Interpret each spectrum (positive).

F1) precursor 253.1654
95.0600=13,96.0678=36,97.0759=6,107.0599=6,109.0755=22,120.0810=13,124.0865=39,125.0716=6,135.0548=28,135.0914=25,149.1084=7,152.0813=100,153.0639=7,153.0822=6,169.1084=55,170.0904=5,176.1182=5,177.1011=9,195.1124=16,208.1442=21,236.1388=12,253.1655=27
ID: Level 4: C12H21N4O2+. RT 0.5 min.
Fragment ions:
95.0600 C5H7N2+
97.0759 C5H9N2+
107.0599 C6H7N2+
109.0755 C6H9N2+
120.0810 C8H10N+
124.0865 C6H10N3+
125.0716 C6H9N2O+
135.0548 C7H7N2O+
135.0914 C8H11N2+
152.0813 C7H10N3O+
169.1084 C7H13N4O+
176.1182 C10H14N3+
177.1011 C10H13N2O+
195.1124 C10H15N2O2+
208.1442 C11H18N3O+
236.1388 C12H18N3O2+
253.1655 C12H21N4O2+ precursor

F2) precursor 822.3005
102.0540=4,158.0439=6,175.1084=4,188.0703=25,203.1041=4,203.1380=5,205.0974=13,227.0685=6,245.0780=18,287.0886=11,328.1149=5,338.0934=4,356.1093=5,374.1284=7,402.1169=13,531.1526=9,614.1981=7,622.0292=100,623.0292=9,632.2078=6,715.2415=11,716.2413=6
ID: Unknown. RT 0.9 min.

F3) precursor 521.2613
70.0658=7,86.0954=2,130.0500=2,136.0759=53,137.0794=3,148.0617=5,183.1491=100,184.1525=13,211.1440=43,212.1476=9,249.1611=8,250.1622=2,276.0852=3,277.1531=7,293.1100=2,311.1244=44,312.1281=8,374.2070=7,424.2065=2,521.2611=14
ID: C25H37N4O8+; most likely C25H36N4O8 as [M+H]+. No structure assigned. Likely class: Polypeptides. RT 2.9 min.
Structure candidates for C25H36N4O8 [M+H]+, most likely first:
CCC(C)C(NC(=O)C1CCCN1)C(=O)NC(Cc1ccc(O)cc1)C(=O)NC(CCC(=O)O)C(=O)O (in silico) 0.15
CC(C)CC(NC(=O)C1CCCN1)C(=O)NC(Cc1ccc(O)cc1)C(=O)NC(CCC(=O)O)C(=O)O (in silico) 0.09
something else 0.76
Fragment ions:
70.0658 C4H8N+
136.0759 C8H10NO+
183.1491 C10H19N2O+
211.1440 C11H19N2O2+
277.1531 C15H21N2O3+
374.2070 C20H28N3O4+
521.2611 C25H37N4O8+ precursor

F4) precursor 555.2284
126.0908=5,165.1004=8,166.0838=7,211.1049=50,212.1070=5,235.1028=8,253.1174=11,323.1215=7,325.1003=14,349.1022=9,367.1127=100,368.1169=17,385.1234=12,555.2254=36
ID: C22H36N4NaO11+; most likely C22H36N4O11 as [M+Na]+. No structure assigned. Likely class: Carboxylic acids and derivatives. RT 1.4 min.
Structure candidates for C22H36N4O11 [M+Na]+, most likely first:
CC(=O)NCCCCC(NC(=O)CC(O)(CC(=O)NC(CCCCNC(C)=O)C(=O)O)C(=O)O)C(=O)O (in silico) 0.20
something else 0.80
Fragment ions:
126.0908 C7H12NO+
165.1004 C7H14N2NaO+
166.0838 C7H13NNaO2+
211.1049 C8H16N2NaO3+
235.1028 C7H15N4O5+
253.1174 C12H17N2O4+
323.1215 C13H20N2NaO6+
325.1003 C12H18N2NaO7+
367.1127 C16H19N2O8+
555.2254 C22H36N4NaO11+ precursor

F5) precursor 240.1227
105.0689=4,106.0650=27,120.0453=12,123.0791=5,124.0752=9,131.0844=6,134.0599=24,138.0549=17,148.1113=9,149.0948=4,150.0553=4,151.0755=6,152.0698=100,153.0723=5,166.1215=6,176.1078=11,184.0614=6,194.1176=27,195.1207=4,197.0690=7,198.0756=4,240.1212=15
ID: C12H18NO4+; most likely C12H17NO4 as [M+H]+. No structure assigned. RT 3.0 min.
Structure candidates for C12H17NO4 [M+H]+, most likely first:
CC1=C(C(=O)O)C(C(C)C)C(C(=O)O)=C(C)N1 0.15
CCCC1C(C(=O)O)=C(C)NC(C)=C1C(=O)O 0.10
something else 0.75
Fragment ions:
105.0689 C8H9+
106.0650 C7H8N+
124.0752 C7H10NO+
131.0844 C10H11+
134.0599 C8H8NO+
138.0549 C7H8NO2+
148.1113 C10H14N+
151.0755 C9H11O2+
152.0698 C8H10NO2+
166.1215 C10H16NO+
194.1176 C11H16NO2+
198.0756 C9H12NO4+
240.1212 C12H18NO4+ precursor

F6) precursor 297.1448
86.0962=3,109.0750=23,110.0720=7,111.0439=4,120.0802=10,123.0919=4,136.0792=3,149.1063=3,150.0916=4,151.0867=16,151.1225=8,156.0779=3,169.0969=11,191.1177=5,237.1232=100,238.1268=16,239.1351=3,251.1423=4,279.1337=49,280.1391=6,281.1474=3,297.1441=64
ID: C14H21N2O5+; most likely C14H20N2O5 as [M+H]+. No structure assigned. RT 0.6 min.
Fragment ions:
109.0750 C6H9N2+
120.0802 C8H10N+
151.0867 C8H11N2O+
151.1225 C9H15N2+
169.0969 C8H13N2O2+
191.1177 C11H15N2O+
237.1232 C12H17N2O3+
279.1337 C14H19N2O4+
297.1441 C14H21N2O5+ precursor

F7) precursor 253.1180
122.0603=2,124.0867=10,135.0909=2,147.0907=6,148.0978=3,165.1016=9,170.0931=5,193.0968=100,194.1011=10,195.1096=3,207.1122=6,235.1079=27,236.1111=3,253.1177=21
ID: C12H17N2O4+; most likely C12H16N2O4 as [M+H]+. No structure assigned. RT 0.4 min.
Structure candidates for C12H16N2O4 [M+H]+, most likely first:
3-ethyl-2,5-pyrazinedipropanoic acid, CCc1nc(CCC(=O)O)cnc1CCC(=O)O 0.10
something else 0.90
Fragment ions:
147.0907 C9H11N2+
165.1016 C9H13N2O+
193.0968 C10H13N2O2+
207.1122 C11H15N2O2+
235.1079 C12H15N2O3+
253.1177 C12H17N2O4+ precursor

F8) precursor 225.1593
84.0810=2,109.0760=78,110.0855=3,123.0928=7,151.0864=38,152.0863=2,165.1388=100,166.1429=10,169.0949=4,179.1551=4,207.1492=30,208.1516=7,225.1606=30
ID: C12H21N2O2+; most likely C12H20N2O2 as [M+H]+. No structure assigned. Likely class: Azoles. RT 2.9 min.
Structure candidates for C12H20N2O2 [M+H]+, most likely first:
Cc1nn(CC(C)C)c(C)c1CCC(=O)O 0.10
something else 0.90
Fragment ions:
109.0760 C6H9N2+
151.0864 C8H11N2O+
165.1388 C10H17N2+
207.1492 C12H19N2O+
225.1606 C12H21N2O2+ precursor

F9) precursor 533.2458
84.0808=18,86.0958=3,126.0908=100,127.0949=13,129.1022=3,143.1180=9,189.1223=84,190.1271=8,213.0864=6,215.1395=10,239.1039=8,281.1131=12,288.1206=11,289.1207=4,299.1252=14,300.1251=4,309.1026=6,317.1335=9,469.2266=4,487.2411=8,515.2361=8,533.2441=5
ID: C22H37N4O11+; most likely C22H36N4O11 as [M+H]+. No structure assigned. Likely class: Carboxylic acids and derivatives. RT 1.4 min.
Structure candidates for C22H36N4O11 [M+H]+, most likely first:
CC(=O)NCCCCC(NC(=O)CC(O)(CC(=O)NC(CCCCNC(C)=O)C(=O)O)C(=O)O)C(=O)O (in silico) 0.18
something else 0.82
Fragment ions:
84.0808 C5H10N+
126.0908 C7H12NO+
143.1180 C7H15N2O+
189.1223 C8H17N2O3+
213.0864 C9H13N2O4+
215.1395 C10H19N2O3+
281.1131 C13H17N2O5+
309.1026 C9H17N4O8+
317.1335 C13H21N2O7+
469.2266 C21H33N4O8+
533.2441 C22H37N4O11+ precursor

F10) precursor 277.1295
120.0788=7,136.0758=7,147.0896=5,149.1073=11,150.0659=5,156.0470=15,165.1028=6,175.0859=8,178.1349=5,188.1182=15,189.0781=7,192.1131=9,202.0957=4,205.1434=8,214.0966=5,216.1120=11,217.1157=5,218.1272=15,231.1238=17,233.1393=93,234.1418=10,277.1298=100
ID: C13H17N4O3+ fits the precursor and fragments; [M+H]+ of C13H16N4O3. Structure not assigned. RT 0.6 min.
Fragment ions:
136.0758 C8H10NO+
149.1073 C9H13N2+
150.0659 C7H8N3O+
165.1028 C9H13N2O+
175.0859 C10H11N2O+
188.1182 C11H14N3+
192.1131 C10H14N3O+
205.1434 C11H17N4+
214.0966 C12H12N3O+
216.1120 C12H14N3O+
231.1238 C12H15N4O+
233.1393 C12H17N4O+
277.1298 C13H17N4O3+ precursor

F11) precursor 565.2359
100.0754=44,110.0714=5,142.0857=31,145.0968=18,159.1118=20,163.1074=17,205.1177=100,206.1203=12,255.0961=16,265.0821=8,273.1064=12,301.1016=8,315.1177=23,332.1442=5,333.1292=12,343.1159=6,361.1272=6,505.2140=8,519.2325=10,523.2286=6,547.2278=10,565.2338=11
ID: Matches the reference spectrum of Aerobactin. Formula C22H36N4O13, ion [M+H]+, structure C(CCC(NC(=O)CC(O)(CC(=O)NC(CCCCN(O)C(C)=O)C(=O)O)C(=O)O)C(=O)O)CN(O)C(C)=O. Belongs to Carboxylic acids and derivatives. RT 2.9 min.
Fragment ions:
100.0754 C5H10NO+
142.0857 C7H12NO2+
145.0968 C6H13N2O2+
159.1118 C7H15N2O2+
163.1074 C6H15N2O3+
205.1177 C8H17N2O4+
255.0961 C11H15N2O5+
265.0821 C12H13N2O5+
273.1064 C11H17N2O6+
301.1016 C12H17N2O7+
315.1177 C13H19N2O7+
332.1442 C13H22N3O7+
333.1292 C13H21N2O8+
361.1272 C19H21O7+
505.2140 C20H33N4O11+
565.2338 C22H37N4O13+ precursor

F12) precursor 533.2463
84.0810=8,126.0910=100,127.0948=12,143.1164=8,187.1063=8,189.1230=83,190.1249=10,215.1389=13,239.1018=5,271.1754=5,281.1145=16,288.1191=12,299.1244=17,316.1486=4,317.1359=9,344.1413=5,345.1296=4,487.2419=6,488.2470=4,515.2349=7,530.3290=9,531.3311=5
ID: C22H37N4O11+; most likely C22H36N4O11 as [M+H]+. No structure assigned. Likely class: Carboxylic acids and derivatives. RT 1.3 min.
Structure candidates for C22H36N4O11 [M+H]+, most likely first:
CC(=O)NCCCCC(NC(=O)CC(O)(CC(=O)NC(CCCCNC(C)=O)C(=O)O)C(=O)O)C(=O)O (in silico) 0.18
something else 0.82
Fragment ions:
84.0810 C5H10N+
126.0910 C7H12NO+
187.1063 C8H15N2O3+
189.1230 C8H17N2O3+
215.1389 C10H19N2O3+
239.1018 C11H15N2O4+
271.1754 C12H23N4O3+
281.1145 C16H15N3O2+•
288.1191 C11H18N3O6+
316.1486 C13H22N3O6+
515.2349 C22H35N4O10+

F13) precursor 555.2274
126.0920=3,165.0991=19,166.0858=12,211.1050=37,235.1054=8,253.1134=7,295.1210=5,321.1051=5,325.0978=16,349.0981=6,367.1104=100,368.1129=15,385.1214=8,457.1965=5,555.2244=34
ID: C22H36N4NaO11+; most likely C22H36N4O11 as [M+Na]+. No structure assigned. Likely class: Carboxylic acids and derivatives. RT 1.7 min.
Structure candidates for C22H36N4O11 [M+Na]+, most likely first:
CC(=O)NCCCCC(NC(=O)CC(O)(CC(=O)NC(CCCCNC(C)=O)C(=O)O)C(=O)O)C(=O)O (in silico) 0.20
something else 0.80
Fragment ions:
165.0991 C7H14N2NaO+
166.0858 C9H12NO2+
211.1050 C8H16N2NaO3+
235.1054 C10H16N2NaO3+
253.1134 C7H17N4O6+
321.1051 C13H18N2NaO6+
325.0978 C9H17N4O9+
349.0981 C11H17N4O9+
367.1104 C14H20N2NaO8+
385.1214 C14H22N2NaO9+
555.2244 C22H36N4NaO11+ precursor

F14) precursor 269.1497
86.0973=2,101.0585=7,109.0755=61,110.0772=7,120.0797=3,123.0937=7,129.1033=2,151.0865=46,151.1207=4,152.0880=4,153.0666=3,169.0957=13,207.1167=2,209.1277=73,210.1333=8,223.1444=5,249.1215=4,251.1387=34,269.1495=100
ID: C13H21N2O4+; most likely C13H20N2O4 as [M+H]+. No structure assigned. RT 0.8 min.
Fragment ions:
101.0585 C5H9O2+
109.0755 C6H9N2+
151.0865 C8H11N2O+
209.1277 C11H17N2O2+
223.1444 C12H19N2O2+
251.1387 C13H19N2O3+
269.1495 C13H21N2O4+ precursor

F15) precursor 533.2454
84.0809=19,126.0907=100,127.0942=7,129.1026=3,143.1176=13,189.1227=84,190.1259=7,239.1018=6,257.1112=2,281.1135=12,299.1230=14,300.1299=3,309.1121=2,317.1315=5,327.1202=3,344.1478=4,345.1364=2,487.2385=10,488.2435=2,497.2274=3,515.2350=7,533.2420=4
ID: C22H37N4O11+; most likely C22H36N4O11 as [M+H]+. No structure assigned. Likely class: Carboxylic acids and derivatives. RT 1.6 min.
Structure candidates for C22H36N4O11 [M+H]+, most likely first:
CC(=O)NCCCCC(NC(=O)CC(O)(CC(=O)NC(CCCCNC(C)=O)C(=O)O)C(=O)O)C(=O)O (in silico) 0.18
something else 0.82
Fragment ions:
84.0809 C5H10N+
126.0907 C7H12NO+
143.1176 C7H15N2O+
189.1227 C8H17N2O3+
239.1018 C11H15N2O4+
281.1135 C13H17N2O5+
299.1230 C13H19N2O6+
487.2385 C21H35N4O9+
515.2350 C22H35N4O10+
533.2420 C22H37N4O11+ precursor

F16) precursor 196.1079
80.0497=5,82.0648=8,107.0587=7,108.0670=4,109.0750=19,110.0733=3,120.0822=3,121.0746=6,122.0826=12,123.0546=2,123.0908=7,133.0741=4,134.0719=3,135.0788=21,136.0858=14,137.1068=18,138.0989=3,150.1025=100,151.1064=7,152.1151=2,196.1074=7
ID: C9H14N3O2+; most likely C9H13N3O2 as [M+H]+. No structure assigned. Likely class: Carboxylic acids and derivatives. RT 0.8 min.
Fragment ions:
80.0497 C5H6N+
82.0648 C5H8N+
109.0750 C6H9N2+
122.0826 C7H10N2+•
123.0908 C7H11N2+
135.0788 C7H9N3+•
136.0858 C7H10N3+
137.1068 C8H13N2+
150.1025 C8H12N3+
196.1074 C9H14N3O2+ precursor

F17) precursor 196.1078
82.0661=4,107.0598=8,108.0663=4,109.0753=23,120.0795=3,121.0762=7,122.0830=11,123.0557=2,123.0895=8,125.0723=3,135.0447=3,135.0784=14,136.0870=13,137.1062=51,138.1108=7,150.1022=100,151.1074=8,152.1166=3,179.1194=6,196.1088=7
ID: C9H14N3O2+; most likely C9H13N3O2 as [M+H]+. No structure assigned. Likely class: Carboxylic acids and derivatives. RT 0.8 min.
Fragment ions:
107.0598 C6H7N2+
109.0753 C6H9N2+
121.0762 C7H9N2+
122.0830 C7H10N2+•
135.0784 C7H9N3+•
136.0870 C7H10N3+
137.1062 C8H13N2+
150.1022 C8H12N3+
196.1088 C9H14N3O2+ precursor

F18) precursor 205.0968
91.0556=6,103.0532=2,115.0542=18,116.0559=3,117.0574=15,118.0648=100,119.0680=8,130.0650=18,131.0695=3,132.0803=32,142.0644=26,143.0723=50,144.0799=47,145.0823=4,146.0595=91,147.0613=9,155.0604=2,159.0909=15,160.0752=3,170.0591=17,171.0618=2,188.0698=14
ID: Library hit: Tryptophan; C11H12N2O2; [M+H]+; NC(Cc1c[nH]c2ccccc12)C(=O)O. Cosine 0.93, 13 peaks. RT 0.9 min.
Fragment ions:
115.0542 C9H7+
117.0574 C8H7N+•
118.0648 C8H8N+
130.0650 C9H8N+ indolylmethyl (quinolinium)
132.0803 C9H10N+
142.0644 C10H8N+
143.0723 C10H9N+•
144.0799 C10H10N+
146.0595 C9H8NO+
159.0909 C10H11N2+ tryptophan immonium
170.0591 C11H8NO+
188.0698 C11H10NO2+

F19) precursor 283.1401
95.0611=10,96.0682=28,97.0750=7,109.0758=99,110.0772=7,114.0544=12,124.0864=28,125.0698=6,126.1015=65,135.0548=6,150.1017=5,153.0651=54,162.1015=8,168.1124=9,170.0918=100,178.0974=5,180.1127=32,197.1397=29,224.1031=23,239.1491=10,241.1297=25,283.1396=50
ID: The ion is C12H19N4O4+. RT 0.3 min.
Fragment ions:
95.0611 C5H7N2+
97.0750 C5H9N2+
109.0758 C6H9N2+
114.0544 C5H8NO2+
124.0864 C6H10N3+
125.0698 C6H9N2O+
126.1015 C6H12N3+
135.0548 C7H7N2O+
150.1017 C8H12N3+
153.0651 C7H9N2O2+
162.1015 C9H12N3+
168.1124 C8H14N3O+
170.0918 C7H12N3O2+
178.0974 C9H12N3O+
180.1127 C9H14N3O+
197.1397 C9H17N4O+
224.1031 C10H14N3O3+
239.1491 C11H19N4O2+
241.1297 C10H17N4O3+
283.1396 C12H19N4O4+ precursor

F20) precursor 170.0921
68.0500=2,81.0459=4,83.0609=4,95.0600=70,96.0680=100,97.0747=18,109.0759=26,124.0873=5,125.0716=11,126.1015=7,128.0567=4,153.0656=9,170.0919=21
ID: Level 2: 3-methylhistidine | C7H11N3O2 | [M+H]+ | Cn1cncc1CC(N)C(=O)O. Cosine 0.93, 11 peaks. RT 0.2 min.
Fragment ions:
68.0500 C4H6N+
83.0609 C4H7N2+
95.0600 C5H7N2+
109.0759 C6H9N2+
125.0716 C6H9N2O+
126.1015 C6H12N3+
153.0656 C7H9N2O2+
170.0919 C7H12N3O2+ precursor

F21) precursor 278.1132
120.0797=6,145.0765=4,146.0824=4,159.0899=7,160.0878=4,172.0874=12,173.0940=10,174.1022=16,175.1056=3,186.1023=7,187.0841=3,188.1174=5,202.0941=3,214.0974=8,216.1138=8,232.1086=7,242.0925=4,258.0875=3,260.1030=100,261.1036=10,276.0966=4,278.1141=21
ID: C13H16N3O4+; most likely C13H15N3O4 as [M+H]+. No structure assigned. RT 1.1 min.
Fragment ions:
120.0797 C8H10N+
145.0765 C9H9N2+
172.0874 C10H10N3+
173.0940 C10H11N3+•
174.1022 C10H12N3+
186.1023 C11H12N3+
188.1174 C11H14N3+
214.0974 C12H12N3O+
260.1030 C13H14N3O3+
278.1141 C13H16N3O4+ precursor

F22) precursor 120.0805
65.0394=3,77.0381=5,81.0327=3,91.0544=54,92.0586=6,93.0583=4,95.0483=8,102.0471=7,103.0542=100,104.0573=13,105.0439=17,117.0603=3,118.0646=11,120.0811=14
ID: The ion is C8H10N+. RT 0.5 min.
Fragment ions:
77.0381 C6H5+
91.0544 C7H7+
103.0542 C8H7+
120.0811 C8H10N+ precursor

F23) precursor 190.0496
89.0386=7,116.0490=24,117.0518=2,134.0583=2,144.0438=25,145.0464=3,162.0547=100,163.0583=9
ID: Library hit: Kynurenic acid; C10H7NO3; [M+H]+; O=c1cc(C(=O)O)[nH]c2ccccc12. Compound class: Organoheterocyclic compounds > Quinolines and derivatives. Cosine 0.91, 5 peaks. RT 1.2 min.
Fragment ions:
89.0386 C7H5+
116.0490 C8H6N+
144.0438 C9H6NO+
162.0547 C9H8NO2+

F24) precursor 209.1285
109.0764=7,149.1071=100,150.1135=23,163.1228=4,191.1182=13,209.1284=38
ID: The ion is C11H17N2O2+. RT 0.6 min.
Fragment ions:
109.0764 C6H9N2+
149.1071 C9H13N2+
191.1182 C11H15N2O+
209.1284 C11H17N2O2+ precursor

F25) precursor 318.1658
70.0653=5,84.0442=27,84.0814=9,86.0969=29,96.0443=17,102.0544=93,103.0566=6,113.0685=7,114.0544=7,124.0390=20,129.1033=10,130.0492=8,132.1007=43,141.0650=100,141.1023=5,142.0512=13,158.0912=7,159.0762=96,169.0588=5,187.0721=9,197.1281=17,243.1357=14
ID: C13H24N3O6+; most likely C13H23N3O6 as [M+H]+. No structure assigned. RT 0.8 min.
Structure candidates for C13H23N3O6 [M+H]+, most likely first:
Gly-Glu-Leu, CC(C)CC(NC(=O)C(CCC(=O)O)NC(=O)CN)C(=O)O 0.12
Gly-Glu-Ile, CCC(C)C(NC(=O)C(CCC(=O)O)NC(=O)CN)C(=O)O 0.08
something else 0.80
Fragment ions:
70.0653 C4H8N+
84.0442 C4H6NO+
84.0814 C5H10N+
86.0969 C5H12N+
96.0443 C5H6NO+
102.0544 C4H8NO2+
114.0544 C5H8NO2+
124.0390 C6H6NO2+
130.0492 C5H8NO3+
132.1007 C6H14NO2+
141.0650 C6H9N2O2+
141.1023 C7H13N2O+
158.0912 C6H12N3O2+
159.0762 C6H11N2O3+
197.1281 C10H17N2O2+

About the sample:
Source given for the study: food metagenome
Instrument: maXis
Study design: Food and beverage samples (tea, coffee, tomato, meat, milk and yogurt) were profiled by untargeted LC-MS/MS as part of a FoodOmics class project. The design is mainly a survey of food types, with some time-course tomato samples.
Material: turkey
Method: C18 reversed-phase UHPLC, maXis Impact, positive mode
Extract: ethanol
Project: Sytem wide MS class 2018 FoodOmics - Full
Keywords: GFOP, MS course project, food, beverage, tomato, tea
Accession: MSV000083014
